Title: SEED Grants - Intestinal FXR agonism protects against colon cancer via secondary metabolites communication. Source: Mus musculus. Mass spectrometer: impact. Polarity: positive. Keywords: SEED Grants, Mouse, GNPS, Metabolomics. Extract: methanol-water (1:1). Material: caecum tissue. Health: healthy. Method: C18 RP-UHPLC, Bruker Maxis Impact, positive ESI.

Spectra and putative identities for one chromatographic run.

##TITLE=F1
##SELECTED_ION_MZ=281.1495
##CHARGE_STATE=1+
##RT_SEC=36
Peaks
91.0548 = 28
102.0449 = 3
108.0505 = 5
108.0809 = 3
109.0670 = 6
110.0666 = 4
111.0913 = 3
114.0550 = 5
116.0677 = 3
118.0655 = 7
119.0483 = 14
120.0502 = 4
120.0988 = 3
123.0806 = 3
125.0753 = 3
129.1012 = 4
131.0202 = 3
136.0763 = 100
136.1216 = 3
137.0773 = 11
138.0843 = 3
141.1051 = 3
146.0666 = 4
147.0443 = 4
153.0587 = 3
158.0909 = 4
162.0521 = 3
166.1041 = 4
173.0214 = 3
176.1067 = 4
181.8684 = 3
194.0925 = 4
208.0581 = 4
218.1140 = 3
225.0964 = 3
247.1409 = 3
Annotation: Likely formula C14H20N2O4 ([M+H]+, ion C14H21N2O4+). Likely class: Carboxylic acids and derivatives. (p = 0.98).
Candidates for C14H20N2O4 [M+H]+, with the chance of each: 0.06 Tyrosyl-Valine, CC(C)C(NC(=O)C(N)Cc1ccc(O)cc1)C(=O)O | 0.04 CCCC(NC(=O)C(N)Cc1ccc(O)cc1)C(=O)O (in silico) | 0.90 something else
Fragment ions: 176.1067 C11H14NO+ | 147.0443 C9H7O2+ | 136.0763 C8H10NO+ | 119.0483 C8H7O+ | 118.0655 C8H8N+ | 114.0550 C5H8NO2+ | 91.0548 C7H7+

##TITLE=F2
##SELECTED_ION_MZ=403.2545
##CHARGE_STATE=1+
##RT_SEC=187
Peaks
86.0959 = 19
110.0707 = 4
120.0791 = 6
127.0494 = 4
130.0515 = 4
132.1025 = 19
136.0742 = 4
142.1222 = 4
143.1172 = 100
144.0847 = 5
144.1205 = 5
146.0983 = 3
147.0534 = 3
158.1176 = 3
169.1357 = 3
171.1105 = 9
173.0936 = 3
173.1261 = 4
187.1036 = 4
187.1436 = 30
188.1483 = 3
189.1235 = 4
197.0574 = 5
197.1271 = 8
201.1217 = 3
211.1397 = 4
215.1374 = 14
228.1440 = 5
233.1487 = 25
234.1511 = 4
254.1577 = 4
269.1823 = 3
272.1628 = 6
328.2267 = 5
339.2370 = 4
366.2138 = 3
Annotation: Likely formula C18H34N4O6 ([M+H]+, ion C18H35N4O6+). (p = 0.95).
Candidates for C18H34N4O6 [M+H]+, with the chance of each: 0.07 CC(C)CC(NC(=O)C(NC(=O)C(CC(C)C)NC(=O)CN)C(C)O)C(=O)O (in silico) | 0.03 CCC(C)C(NC(=O)CN)C(=O)NC(C(=O)NC(CC(C)C)C(=O)O)C(C)O (in silico) | 0.03 CCC(C)C(NC(=O)C(NC(=O)C(CC(C)C)NC(=O)CN)C(C)O)C(=O)O (in silico) | 0.87 something else
Fragment ions: 339.2370 C17H31N4O3+ (CH2O2 + H2O lost) | 233.1487 C10H21N2O4+ | 211.1397 C6H19N4O4+ | 197.1271 C10H17N2O2+ | 187.1436 C9H19N2O2+ | 143.1172 C7H15N2O+ | 132.1025 C6H14NO2+ | 110.0707 C5H8N3+ | 86.0959 C5H12N+

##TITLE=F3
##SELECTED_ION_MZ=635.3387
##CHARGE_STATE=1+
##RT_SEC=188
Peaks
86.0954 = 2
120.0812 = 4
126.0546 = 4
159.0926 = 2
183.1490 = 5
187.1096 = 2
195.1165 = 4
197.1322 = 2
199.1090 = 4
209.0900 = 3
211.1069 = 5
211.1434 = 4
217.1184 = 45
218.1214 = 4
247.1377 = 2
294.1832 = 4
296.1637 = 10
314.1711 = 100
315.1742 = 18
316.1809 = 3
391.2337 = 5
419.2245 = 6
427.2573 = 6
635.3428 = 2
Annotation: Likely formula C30H46N6O9 ([M+H]+, ion C30H47N6O9+). (p = 0.91).
Candidates for C30H46N6O9 [M+H]+, with the chance of each: 0.13 CC(C)CC(NC(=O)C1CCCN1C(=O)C1CCC(=O)N1)C(=O)N1CCCC1C(=O)N1CCCC1C(=O)NC(C(=O)O)C(C)O (in silico) | 0.03 CCC(C)C(NC(=O)C1CCCN1C(=O)C1CCC(=O)N1)C(=O)N1CCCC1C(=O)N1CCCC1C(=O)NC(C(=O)O)C(C)O (in silico) | 0.84 something else
Fragment ions: 635.3428 precursor | 427.2573 C25H35N2O4+ | 419.2245 C16H31N6O7+ | 391.2337 C20H31N4O4+ | 314.1711 C14H24N3O5+ | 296.1637 C19H22NO2+ | 211.1069 C10H15N2O3+ | 183.1490 C10H19N2O+ | 120.0812 C8H10N+

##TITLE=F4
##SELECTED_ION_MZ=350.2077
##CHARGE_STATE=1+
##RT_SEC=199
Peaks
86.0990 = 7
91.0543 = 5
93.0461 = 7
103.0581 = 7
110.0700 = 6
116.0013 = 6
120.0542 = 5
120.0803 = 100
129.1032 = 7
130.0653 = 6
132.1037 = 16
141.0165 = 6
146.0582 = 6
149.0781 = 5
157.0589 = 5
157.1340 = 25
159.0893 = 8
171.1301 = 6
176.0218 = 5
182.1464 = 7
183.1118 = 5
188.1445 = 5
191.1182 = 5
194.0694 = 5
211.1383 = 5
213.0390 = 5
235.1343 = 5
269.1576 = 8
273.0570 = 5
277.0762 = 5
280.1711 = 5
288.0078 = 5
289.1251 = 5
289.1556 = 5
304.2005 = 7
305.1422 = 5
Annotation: Likely formula C18H27N3O4 ([M+H]+, ion C18H28N3O4+). (p = 0.91).
Candidates for C18H27N3O4 [M+H]+, with the chance of each: 0.39 Phe-Ala-Ile, CCC(C)C(NC(=O)C(C)NC(=O)C(N)Cc1ccccc1)C(=O)O | 0.07 Ala-Phe-Leu, CC(C)CC(NC(=O)C(Cc1ccccc1)NC(=O)C(C)N)C(=O)O | 0.04 Methylamino-phenylalanyl-leucyl-hydroxamic acid, CNC(=O)C(Cc1ccccc1)NC(=O)C(CC(=O)NO)CC(C)C | 0.04 Phe-Leu-Ala, CC(C)CC(NC(=O)C(N)Cc1ccccc1)C(=O)NC(C)C(=O)O | 0.04 Phe-Ile-Ala, CCC(C)C(NC(=O)C(N)Cc1ccccc1)C(=O)NC(C)C(=O)O | 0.42 something else
Fragment ions: 304.2005 C17H26N3O2+ (CH2O2 lost) | 191.1182 C11H15N2O+ | 183.1118 C9H15N2O2+ | 157.1340 C8H17N2O+ | 130.0653 C9H8N+ | 120.0803 C8H10N+ | 91.0543 C7H7+

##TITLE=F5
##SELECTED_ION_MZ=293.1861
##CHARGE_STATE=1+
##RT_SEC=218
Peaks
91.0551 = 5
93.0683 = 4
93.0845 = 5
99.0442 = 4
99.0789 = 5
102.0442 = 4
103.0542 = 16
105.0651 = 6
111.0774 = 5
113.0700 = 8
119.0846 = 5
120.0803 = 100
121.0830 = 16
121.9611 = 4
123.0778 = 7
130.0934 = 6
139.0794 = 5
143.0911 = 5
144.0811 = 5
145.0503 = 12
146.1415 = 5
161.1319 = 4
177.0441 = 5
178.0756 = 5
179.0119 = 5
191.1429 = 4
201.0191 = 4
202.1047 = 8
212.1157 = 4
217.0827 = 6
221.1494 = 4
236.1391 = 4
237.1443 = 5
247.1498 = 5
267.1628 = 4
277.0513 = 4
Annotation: Likely formula C16H24N2O3 ([M+H]+, ion C16H25N2O3+). Likely class: Carboxylic acids and derivatives. (p = 0.96).
Candidates for C16H24N2O3 [M+H]+, with the chance of each: 0.07 COC(=O)C(CC(C)C)NC(=O)C(N)Cc1ccccc1 | 0.04 COC(=O)C(Cc1ccccc1)NC(=O)C(N)CC(C)C | 0.89 something else
Fragment ions: 161.1319 C12H17+ | 144.0811 C10H10N+ | 120.0803 C8H10N+ | 119.0846 C9H11+ | 113.0700 C5H9N2O+ | 105.0651 C3H9N2O2+ | 103.0542 C8H7+ | 99.0442 C5H7O2+

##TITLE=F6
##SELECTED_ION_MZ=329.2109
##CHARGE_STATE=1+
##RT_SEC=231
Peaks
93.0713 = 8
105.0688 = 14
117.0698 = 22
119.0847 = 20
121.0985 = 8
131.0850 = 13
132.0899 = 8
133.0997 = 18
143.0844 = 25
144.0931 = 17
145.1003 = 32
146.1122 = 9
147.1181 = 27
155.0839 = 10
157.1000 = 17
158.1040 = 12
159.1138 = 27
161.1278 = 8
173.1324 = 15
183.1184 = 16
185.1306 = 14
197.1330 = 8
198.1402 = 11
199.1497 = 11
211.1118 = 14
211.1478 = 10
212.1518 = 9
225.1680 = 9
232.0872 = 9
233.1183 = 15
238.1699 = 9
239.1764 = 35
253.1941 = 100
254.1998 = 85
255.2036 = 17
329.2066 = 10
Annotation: The ion is C21H29O3+. This ion alone may not settle the call. (p = 0.95).
Fragment ions: 329.2066 precursor | 253.1941 C19H25+ (C2H4O3 lost) | 211.1478 C16H19+ | 211.1118 C15H15O+ | 198.1402 C15H18+• | 197.1330 C15H17+ | 173.1324 C13H17+ | 157.1000 C12H13+ | 145.1003 C11H13+ | 144.0931 C11H12+• | 143.0844 C11H11+ | 131.0850 C10H11+ | 119.0847 C9H11+ | 117.0698 C9H9+ | 105.0688 C8H9+

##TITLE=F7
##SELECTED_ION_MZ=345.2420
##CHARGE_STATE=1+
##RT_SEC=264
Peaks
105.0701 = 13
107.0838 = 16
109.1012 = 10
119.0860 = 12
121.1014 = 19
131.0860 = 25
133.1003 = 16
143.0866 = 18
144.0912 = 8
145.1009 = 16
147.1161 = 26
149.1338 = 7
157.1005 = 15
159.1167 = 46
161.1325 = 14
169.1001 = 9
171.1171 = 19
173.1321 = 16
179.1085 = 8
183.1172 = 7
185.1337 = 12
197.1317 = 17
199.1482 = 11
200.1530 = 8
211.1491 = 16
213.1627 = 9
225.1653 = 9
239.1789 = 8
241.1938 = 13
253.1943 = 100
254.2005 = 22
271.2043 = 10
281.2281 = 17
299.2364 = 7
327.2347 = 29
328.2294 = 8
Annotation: Level 3: related to the [M+H-H2O]+ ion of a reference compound, CC1(C(=O)O)CCCC2(C)C1CCC13CC(CCC21)C1(CO)OC31, with +C2H4 (+28.0313 Da). That gives C22H33O3+. The formula is firmer than the structure.
Fragment ions: 299.2364 C21H31O+ (CH2O2 lost) | 271.2043 C19H27O+ (C3H6O2 lost) | 253.1943 C19H25+ (C3H8O3 lost) | 241.1938 C18H25+ | 239.1789 C18H23+ | 213.1627 C16H21+ | 199.1482 C15H19+ | 197.1317 C15H17+ | 183.1172 C14H15+ | 173.1321 C13H17+ | 171.1171 C13H15+ | 169.1001 C13H13+ | 161.1325 C12H17+ | 159.1167 C12H15+ | 157.1005 C12H13+ | 147.1161 C11H15+ | 145.1009 C11H13+ | 133.1003 C10H13+ | 131.0860 C10H11+ | 121.1014 C9H13+ | 119.0860 C9H11+ | 109.1012 C8H13+ | 105.0701 C8H9+

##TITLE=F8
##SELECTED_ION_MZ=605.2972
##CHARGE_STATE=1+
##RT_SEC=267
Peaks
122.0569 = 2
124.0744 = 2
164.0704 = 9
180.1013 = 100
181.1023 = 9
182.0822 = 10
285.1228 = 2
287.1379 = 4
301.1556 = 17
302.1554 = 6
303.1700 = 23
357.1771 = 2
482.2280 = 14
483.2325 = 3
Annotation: Likely formula C33H40N4O7 ([M+H]+, ion C33H41N4O7+). Likely class: Tetrapyrroles and derivatives. (p = 0.92).
Fragment ions: 482.2280 C26H32N3O6+ | 303.1700 C17H23N2O3+ | 301.1556 C20H19N3+• | 287.1379 C16H19N2O3+ | 180.1013 C10H14NO2+ | 164.0704 C9H10NO2+

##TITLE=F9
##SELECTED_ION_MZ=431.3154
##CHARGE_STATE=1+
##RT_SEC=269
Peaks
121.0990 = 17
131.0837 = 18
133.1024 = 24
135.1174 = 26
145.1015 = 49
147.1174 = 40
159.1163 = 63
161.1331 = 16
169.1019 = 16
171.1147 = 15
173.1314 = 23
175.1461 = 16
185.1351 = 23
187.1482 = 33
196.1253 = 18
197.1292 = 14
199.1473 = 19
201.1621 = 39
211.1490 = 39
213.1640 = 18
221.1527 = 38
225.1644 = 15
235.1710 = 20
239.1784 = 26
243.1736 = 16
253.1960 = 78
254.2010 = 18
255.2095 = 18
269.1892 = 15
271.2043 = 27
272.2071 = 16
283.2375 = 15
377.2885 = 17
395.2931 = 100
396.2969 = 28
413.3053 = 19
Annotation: The ion is C27H43O4+. Likely class: Steroids and steroid derivatives. (p = 1.00).
Fragment ions: 413.3053 C27H41O3+ (H2O lost) | 395.2931 C27H39O2+ (2 H2O lost) | 271.2043 C19H27O+ | 269.1892 C19H25O+ | 255.2095 C19H27+ | 243.1736 C17H23O+ | 239.1784 C18H23+ | 221.1527 C14H21O2+ | 213.1640 C16H21+ | 199.1473 C15H19+ | 187.1482 C14H19+ | 173.1314 C13H17+ | 161.1331 C12H17+ | 159.1163 C12H15+ | 147.1174 C11H15+ | 145.1015 C11H13+ | 135.1174 C10H15+

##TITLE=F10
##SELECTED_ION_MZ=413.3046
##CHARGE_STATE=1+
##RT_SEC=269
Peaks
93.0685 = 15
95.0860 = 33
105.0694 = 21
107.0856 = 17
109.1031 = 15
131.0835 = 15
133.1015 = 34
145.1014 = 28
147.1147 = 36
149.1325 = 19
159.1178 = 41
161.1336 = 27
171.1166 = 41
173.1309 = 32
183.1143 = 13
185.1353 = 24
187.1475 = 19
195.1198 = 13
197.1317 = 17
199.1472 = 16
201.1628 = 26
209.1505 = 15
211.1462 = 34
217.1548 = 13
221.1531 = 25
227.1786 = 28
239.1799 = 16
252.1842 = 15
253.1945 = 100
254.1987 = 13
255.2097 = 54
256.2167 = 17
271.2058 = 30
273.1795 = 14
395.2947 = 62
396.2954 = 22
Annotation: The ion is C27H41O3+. Likely class: Steroids and steroid derivatives. (p = 1.00) Co-elutes with F9, which gives this ion as a fragment: possibly formed in the source.
Fragment ions: 395.2947 C27H39O2+ (H2O lost) | 271.2058 C19H27O+ | 255.2097 C19H27+ | 253.1945 C19H25+ | 227.1786 C17H23+ | 221.1531 C14H21O2+ | 201.1628 C15H21+ | 199.1472 C15H19+ | 197.1317 C15H17+ | 187.1475 C14H19+ | 171.1166 C13H15+ | 149.1325 C11H17+ | 145.1014 C11H13+ | 133.1015 C10H13+ | 107.0856 C8H11+ | 105.0694 C8H9+ | 95.0860 C7H11+

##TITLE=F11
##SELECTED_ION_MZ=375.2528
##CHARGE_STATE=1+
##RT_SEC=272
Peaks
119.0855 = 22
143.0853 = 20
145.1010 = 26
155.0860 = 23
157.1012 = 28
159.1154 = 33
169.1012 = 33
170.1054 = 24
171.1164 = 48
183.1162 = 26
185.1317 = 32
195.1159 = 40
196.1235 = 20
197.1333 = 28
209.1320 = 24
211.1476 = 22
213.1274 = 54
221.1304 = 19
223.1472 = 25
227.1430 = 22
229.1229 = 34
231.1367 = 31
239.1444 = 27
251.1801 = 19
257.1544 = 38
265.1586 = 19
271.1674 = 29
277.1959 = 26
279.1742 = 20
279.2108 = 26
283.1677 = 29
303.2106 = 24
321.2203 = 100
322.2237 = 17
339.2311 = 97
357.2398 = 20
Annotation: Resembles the [M+H-H2O]+ spectrum of a known compound (CC(C=CC(=O)O)C1CCC2C3C(O)C(O)C4CC(O)CCC4(C)C3CCC12C, m/z 389.2686); the precursor differs by -CH2. That gives C23H35O4+.
Fragment ions: 339.2311 C23H31O2+ (2 H2O lost) | 321.2203 C23H29O+ (3 H2O lost) | 303.2106 C23H27+ (H8O4 lost) | 279.2108 C21H27+ (C2H8O4 lost) | 279.1742 C20H23O+ (C3H12O3 lost) | 231.1367 C15H19O2+ | 227.1430 C16H19O+ | 213.1274 C15H17O+ | 211.1476 C16H19+ | 196.1235 C15H16+• | 195.1159 C15H15+ | 185.1317 C14H17+ | 183.1162 C14H15+ | 171.1164 C13H15+ | 169.1012 C13H13+ | 157.1012 C12H13+ | 155.0860 C12H11+ | 145.1010 C11H13+ | 143.0853 C11H11+ | 119.0855 C9H11+

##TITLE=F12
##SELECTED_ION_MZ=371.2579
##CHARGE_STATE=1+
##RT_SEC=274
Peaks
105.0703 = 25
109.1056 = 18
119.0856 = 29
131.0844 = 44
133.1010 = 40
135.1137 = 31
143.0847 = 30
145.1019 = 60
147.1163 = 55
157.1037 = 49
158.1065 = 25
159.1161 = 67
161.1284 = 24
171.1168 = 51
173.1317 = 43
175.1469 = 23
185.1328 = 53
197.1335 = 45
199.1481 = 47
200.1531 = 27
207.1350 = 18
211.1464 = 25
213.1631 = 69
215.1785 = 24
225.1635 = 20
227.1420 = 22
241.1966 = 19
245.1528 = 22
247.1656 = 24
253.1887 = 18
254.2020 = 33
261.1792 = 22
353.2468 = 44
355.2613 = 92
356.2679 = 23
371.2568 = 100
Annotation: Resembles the [M+H-H2O]+ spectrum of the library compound (CC(C=CC(=O)O)C1CCC2C3C(O)CC4CC(O)CCC4(C)C3CCC12C, m/z 373.2737); the precursor differs by -H2. That gives C24H35O3+. The link is tentative.
Fragment ions: 371.2568 precursor | 353.2468 C24H33O2+ (H2O lost) | 254.2020 C19H26+• | 245.1528 C16H21O2+ | 227.1420 C16H19O+ | 225.1635 C17H21+ | 215.1785 C16H23+ | 213.1631 C16H21+ | 199.1481 C15H19+ | 185.1328 C14H17+ | 175.1469 C13H19+ | 173.1317 C13H17+ | 171.1168 C13H15+ | 159.1161 C12H15+ | 147.1163 C11H15+ | 143.0847 C11H11+ | 133.1010 C10H13+ | 131.0844 C10H11+ | 119.0856 C9H11+ | 105.0703 C8H9+

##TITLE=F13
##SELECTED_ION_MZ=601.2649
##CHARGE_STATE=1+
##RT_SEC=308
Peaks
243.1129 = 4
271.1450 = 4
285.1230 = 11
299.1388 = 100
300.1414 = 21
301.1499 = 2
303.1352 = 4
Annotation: The ion is C33H37N4O7+. Likely class: Tetrapyrroles and derivatives. (p = 0.95).
Fragment ions: 299.1388 C17H19N2O3+ | 285.1230 C16H17N2O3+

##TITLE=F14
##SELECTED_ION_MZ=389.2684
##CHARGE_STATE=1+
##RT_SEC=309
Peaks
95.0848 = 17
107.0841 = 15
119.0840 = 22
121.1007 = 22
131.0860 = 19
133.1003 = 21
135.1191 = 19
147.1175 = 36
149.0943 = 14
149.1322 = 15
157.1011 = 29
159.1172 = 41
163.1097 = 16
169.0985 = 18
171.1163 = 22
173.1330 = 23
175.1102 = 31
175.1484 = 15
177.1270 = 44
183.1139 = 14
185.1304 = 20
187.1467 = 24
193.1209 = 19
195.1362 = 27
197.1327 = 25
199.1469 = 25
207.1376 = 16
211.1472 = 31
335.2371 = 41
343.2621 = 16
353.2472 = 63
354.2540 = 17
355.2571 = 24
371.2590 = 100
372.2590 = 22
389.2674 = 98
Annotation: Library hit: CC(CCC(=O)O)C1CCC2C3CC(=O)C4CC(=O)CCC4(C)C3CCC12C; C24H36O4; [M+H]+.
Fragment ions: 389.2674 precursor | 354.2540 C24H34O2+• | 353.2472 C24H33O2+ (2 H2O lost) | 335.2371 C24H31O+ (3 H2O lost) | 211.1472 C16H19+ | 199.1469 C15H19+ | 197.1327 C15H17+ | 193.1209 C12H17O2+ | 177.1270 C12H17O+ | 173.1330 C13H17+ | 171.1163 C13H15+ | 159.1172 C12H15+ | 157.1011 C12H13+ | 149.1322 C11H17+ | 133.1003 C10H13+ | 131.0860 C10H11+ | 121.1007 C9H13+ | 95.0848 C7H11+

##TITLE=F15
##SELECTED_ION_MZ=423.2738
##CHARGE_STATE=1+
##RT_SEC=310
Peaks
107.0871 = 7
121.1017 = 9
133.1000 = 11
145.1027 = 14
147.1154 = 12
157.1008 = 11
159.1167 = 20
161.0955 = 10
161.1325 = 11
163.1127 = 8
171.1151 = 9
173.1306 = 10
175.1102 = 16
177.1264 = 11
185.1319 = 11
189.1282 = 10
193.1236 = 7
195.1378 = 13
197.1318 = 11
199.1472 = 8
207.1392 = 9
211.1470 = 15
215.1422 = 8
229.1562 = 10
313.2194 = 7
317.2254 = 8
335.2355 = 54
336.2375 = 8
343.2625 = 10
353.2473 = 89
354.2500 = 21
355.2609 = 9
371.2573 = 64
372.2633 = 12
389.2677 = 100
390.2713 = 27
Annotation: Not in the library, but it fragments like 3alpha,6beta,7beta,12alpha-Tetrahydroxy-5beta-cholan-24-oic Acid (CC(CCC(=O)O)C1CCC2C3C(O)C(O)C4CC(O)CCC4(C)C3CC(O)C12C) offset by -2.0157 = -H2. Ion C24H39O6+, neutral C24H38O6. The link is tentative.
Fragment ions: 343.2625 C23H35O2+ (CH4O4 lost) | 211.1470 C16H19+ | 199.1472 C15H19+ | 197.1318 C15H17+ | 195.1378 C12H19O2+ | 185.1319 C14H17+ | 177.1264 C12H17O+ | 161.1325 C12H17+ | 159.1167 C12H15+ | 157.1008 C12H13+ | 133.1000 C10H13+

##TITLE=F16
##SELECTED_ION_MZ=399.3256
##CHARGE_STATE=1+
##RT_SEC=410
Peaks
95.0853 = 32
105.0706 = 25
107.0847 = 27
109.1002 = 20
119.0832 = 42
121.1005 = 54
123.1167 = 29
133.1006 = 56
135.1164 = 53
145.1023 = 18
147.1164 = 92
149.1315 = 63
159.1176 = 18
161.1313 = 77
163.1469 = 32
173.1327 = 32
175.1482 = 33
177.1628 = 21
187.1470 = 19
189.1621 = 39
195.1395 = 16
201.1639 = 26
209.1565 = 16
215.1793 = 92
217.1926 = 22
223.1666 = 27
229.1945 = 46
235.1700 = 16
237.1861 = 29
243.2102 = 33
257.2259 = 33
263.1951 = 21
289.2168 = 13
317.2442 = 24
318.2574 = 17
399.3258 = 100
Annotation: The ion is C27H43O2+. Likely class: Steroids and steroid derivatives. (p = 1.00).
Fragment ions: 399.3258 precursor | 257.2259 C19H29+ | 243.2102 C18H27+ | 229.1945 C17H25+ | 215.1793 C16H23+ | 201.1639 C15H21+ | 187.1470 C14H19+ | 177.1628 C13H21+ | 175.1482 C13H19+ | 173.1327 C13H17+ | 163.1469 C12H19+ | 161.1313 C12H17+ | 149.1315 C11H17+ | 147.1164 C11H15+ | 135.1164 C10H15+ | 133.1006 C10H13+ | 123.1167 C9H15+ | 121.1005 C9H13+ | 109.1002 C8H13+ | 107.0847 C8H11+ | 105.0706 C8H9+ | 95.0853 C7H11+

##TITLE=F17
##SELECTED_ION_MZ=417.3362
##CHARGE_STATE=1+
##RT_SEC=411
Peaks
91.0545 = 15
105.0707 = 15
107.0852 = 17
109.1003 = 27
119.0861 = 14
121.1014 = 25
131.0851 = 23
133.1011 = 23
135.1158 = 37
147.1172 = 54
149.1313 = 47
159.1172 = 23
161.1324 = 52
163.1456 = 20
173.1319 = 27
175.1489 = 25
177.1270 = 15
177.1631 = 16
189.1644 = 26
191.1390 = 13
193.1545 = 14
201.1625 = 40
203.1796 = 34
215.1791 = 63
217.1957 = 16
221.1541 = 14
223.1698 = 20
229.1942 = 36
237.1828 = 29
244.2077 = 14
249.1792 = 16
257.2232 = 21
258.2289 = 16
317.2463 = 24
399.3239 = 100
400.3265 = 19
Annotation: The ion is C27H45O3+. Likely class: Steroids and steroid derivatives. (p = 1.00).
Candidates, with the chance of each: 0.15 3beta,7beta-Dihydroxy-5beta-cholestan-26-oic acid, CC(CCCC(C)C1CCC2C3C(O)CC4CC(O)CCC4(C)C3CCC12C)C(=O)O as [M+H-H2O]+ | 0.05 3beta,12alpha-Dihydroxy-5beta-cholestan-26-oic acid, CC(CCCC(C)C1CCC2C3CCC4CC(O)CCC4(C)C3CC(O)C12C)C(=O)O as [M+H-H2O]+ | 0.04 3-hydroxy-5-cholestenoic acid, CC(CCCC(C)C1CCC2C3CC=C4CC(O)CCC4(C)C3CCC12C)C(=O)O as [M+H]+ | 0.76 something else
Fragment ions: 399.3239 C27H43O2+ (H2O lost) | 317.2463 C21H33O2+ | 229.1942 C17H25+ | 215.1791 C16H23+ | 203.1796 C15H23+ | 201.1625 C15H21+ | 177.1631 C13H21+ | 177.1270 C12H17O+ | 173.1319 C13H17+ | 161.1324 C12H17+ | 159.1172 C12H15+ | 149.1313 C11H17+ | 147.1172 C11H15+ | 135.1158 C10H15+ | 133.1011 C10H13+ | 131.0851 C10H11+ | 121.1014 C9H13+ | 119.0861 C9H11+ | 109.1003 C8H13+ | 107.0852 C8H11+ | 91.0545 C7H7+
